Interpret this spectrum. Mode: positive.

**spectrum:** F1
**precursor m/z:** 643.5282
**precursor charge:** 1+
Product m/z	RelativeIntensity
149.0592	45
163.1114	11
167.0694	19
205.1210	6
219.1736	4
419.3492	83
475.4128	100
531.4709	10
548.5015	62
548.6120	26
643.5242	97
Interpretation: Best ion formula, uncertain: C39H72NaO5+. Retention 8.2 min.
Peak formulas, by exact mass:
149.0592: C9H9O2+
163.1114: C11H15O+
167.0694: C9H11O3+
219.1736: C15H23O+
531.4709: C33H64NaO3+
643.5242: precursor

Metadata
Species: Homo sapiens
Run details: material: plasma
Data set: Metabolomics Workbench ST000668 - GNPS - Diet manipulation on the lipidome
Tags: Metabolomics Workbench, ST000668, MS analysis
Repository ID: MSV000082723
